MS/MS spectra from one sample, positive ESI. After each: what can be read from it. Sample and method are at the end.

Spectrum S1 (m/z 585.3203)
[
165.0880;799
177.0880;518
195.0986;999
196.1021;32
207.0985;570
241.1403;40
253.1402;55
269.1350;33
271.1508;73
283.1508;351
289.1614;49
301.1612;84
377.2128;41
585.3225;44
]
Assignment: No annotation. Eluted at 4.7 min.

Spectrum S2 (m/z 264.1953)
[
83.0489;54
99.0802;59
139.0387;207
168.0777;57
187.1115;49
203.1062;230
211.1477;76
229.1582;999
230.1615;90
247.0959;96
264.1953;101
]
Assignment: C16H26NO2+; most likely C16H22O2 as [M+NH4]+. No structure assigned. Eluted at 4.9 min.
Peak formulas, by exact mass: 264.1953: precursor; 229.1582: C16H21O+; 211.1477: C16H19+; 187.1115: C13H15O+; 99.0802: C6H11O+; 83.0489: C5H7O+

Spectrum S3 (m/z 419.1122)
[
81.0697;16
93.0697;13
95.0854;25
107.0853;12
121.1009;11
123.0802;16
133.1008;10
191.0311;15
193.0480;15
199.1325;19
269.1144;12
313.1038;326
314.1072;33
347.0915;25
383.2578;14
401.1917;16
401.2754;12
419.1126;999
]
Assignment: C19H24NaO7S+; most likely C19H24O7S as [M+Na]+. No structure assigned. Eluted at 4.4 min.
Peak formulas, by exact mass: 419.1126: precursor; 347.0915: C16H20NaO5S+; 313.1038: C16H18NaO5+; 199.1325: C11H19O3+; 191.0311: C8H8NaO4+; 123.0802: C8H11O+; 95.0854: C7H11+; 81.0697: C6H9+
Candidates for C19H24O7S [M+Na]+, with the chance of each: CC1CCCC(SCCC(=O)O)CC(=O)c2c(O)cc(O)cc2CC(=O)O1 (in silico) (0.11); COC(=O)CSC1CCCC(C)OC(=O)Cc2cc(O)cc(O)c2C(=O)C1 (in silico) (0.03); not listed (0.86)

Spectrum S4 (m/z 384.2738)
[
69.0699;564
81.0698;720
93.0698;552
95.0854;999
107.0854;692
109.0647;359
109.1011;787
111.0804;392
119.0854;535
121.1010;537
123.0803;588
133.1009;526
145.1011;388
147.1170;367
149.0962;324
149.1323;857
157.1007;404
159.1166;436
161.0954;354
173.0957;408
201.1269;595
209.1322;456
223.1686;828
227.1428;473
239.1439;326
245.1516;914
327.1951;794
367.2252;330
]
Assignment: The ion is C21H38NO5+. Eluted at 4.8 min.
Peak formulas, by exact mass: 223.1686: C14H23O2+; 209.1322: C16H17+; 201.1269: C14H17O+; 173.0957: C12H13O+; 161.0954: C11H13O+; 159.1166: C12H15+; 157.1007: C12H13+; 149.1323: C11H17+; 149.0962: C10H13O+; 147.1170: C11H15+; 145.1011: C11H13+; 133.1009: C10H13+; 123.0803: C8H11O+; 121.1010: C9H13+; 119.0854: C9H11+; 111.0804: C7H11O+; 109.1011: C8H13+; 109.0647: C7H9O+; 107.0854: C8H11+; 95.0854: C7H11+; 93.0698: C7H9+; 81.0698: C6H9+; 69.0699: C5H9+

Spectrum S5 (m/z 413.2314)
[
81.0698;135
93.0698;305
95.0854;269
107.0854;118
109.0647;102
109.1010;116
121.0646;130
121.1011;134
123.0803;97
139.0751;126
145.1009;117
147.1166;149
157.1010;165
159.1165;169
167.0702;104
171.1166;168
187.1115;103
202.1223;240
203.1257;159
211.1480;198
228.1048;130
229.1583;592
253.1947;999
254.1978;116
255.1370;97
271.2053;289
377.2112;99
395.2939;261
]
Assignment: Best ion formula, uncertain: C25H33O5+. Eluted at 4.8 min.
Peak formulas, by exact mass: 377.2112: C25H29O3+; 271.2053: C19H27O+; 255.1370: C17H19O2+; 253.1947: C19H25+; 229.1583: C16H21O+; 211.1480: C16H19+; 187.1115: C13H15O+; 171.1166: C13H15+; 167.0702: C9H11O3+; 159.1165: C12H15+; 157.1010: C12H13+; 147.1166: C11H15+; 145.1009: C11H13+; 139.0751: C8H11O2+; 123.0803: C8H11O+; 121.1011: C9H13+; 121.0646: C8H9O+; 109.1010: C8H13+; 109.0647: C7H9O+; 107.0854: C8H11+; 95.0854: C7H11+; 93.0698: C7H9+; 81.0698: C6H9+

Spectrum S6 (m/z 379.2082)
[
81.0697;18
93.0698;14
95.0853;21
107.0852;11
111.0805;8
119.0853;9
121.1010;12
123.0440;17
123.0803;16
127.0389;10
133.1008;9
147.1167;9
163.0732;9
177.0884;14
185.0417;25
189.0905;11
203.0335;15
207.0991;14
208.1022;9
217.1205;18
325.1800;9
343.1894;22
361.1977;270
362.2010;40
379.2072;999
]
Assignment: C19H32NaO6+; most likely C19H32O6 as [M+Na]+. No structure assigned. Eluted at 4.5 min.
Peak formulas, by exact mass: 379.2072: precursor; 361.1977: C19H30NaO5+; 217.1205: C12H18NaO2+; 207.0991: C10H16NaO3+; 185.0417: C6H10NaO5+; 177.0884: C9H14NaO2+; 123.0803: C8H11O+; 123.0440: C7H7O2+; 121.1010: C9H13+; 107.0852: C8H11+; 95.0853: C7H11+; 93.0698: C7H9+; 81.0697: C6H9+

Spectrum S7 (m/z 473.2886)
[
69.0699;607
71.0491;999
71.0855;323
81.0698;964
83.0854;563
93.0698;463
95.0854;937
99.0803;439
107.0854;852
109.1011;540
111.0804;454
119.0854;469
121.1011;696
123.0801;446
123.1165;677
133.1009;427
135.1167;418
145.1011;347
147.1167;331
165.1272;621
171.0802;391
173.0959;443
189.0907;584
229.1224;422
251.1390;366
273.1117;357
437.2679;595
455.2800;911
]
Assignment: Unknown. Eluted at 4.9 min.

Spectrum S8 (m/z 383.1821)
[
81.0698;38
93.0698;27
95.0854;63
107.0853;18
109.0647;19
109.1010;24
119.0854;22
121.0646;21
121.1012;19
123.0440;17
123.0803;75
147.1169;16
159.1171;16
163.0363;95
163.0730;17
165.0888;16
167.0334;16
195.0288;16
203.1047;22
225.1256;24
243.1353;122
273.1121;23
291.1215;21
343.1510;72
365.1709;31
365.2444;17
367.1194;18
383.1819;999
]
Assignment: C21H28NaO5+; most likely C21H28O5 as [M+Na]+. No structure assigned. Eluted at 4.5 min.
Peak formulas, by exact mass: 383.1819: precursor; 365.1709: C21H26NaO4+; 343.1510: C18H24NaO5+; 291.1215: C16H19O5+; 273.1121: C16H17O4+; 243.1353: C14H20NaO2+; 203.1047: C11H16NaO2+; 195.0288: C9H7O5+; 167.0334: C8H7O4+; 165.0888: C8H14NaO2+; 163.0730: C8H12NaO2+; 163.0363: C7H8NaO3+; 159.1171: C12H15+; 147.1169: C11H15+; 123.0803: C8H11O+; 123.0440: C7H7O2+; 121.1012: C9H13+; 121.0646: C8H9O+; 119.0854: C9H11+; 109.1010: C8H13+; 109.0647: C7H9O+; 107.0853: C8H11+; 95.0854: C7H11+; 93.0698: C7H9+; 81.0698: C6H9+
Candidates for C21H28O5 [M+Na]+, with the chance of each: CC1CC(=O)C2=C(O1)OC1(C)CCC3(O)C(C)(C)C(=O)C=CC3(C)C1C2 (0.08); CC1CC(=O)C2=C(O1)OC1(C)CCC3C(C)(C)C4OC4C(=O)C3(C)C1C2 (0.04); not listed (0.88)

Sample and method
Source: Alternaria
Mass spectrometer: Q Exactive
Run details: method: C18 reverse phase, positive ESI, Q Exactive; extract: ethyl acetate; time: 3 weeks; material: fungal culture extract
Data set: Chemical and Genetic Fungal Diversity
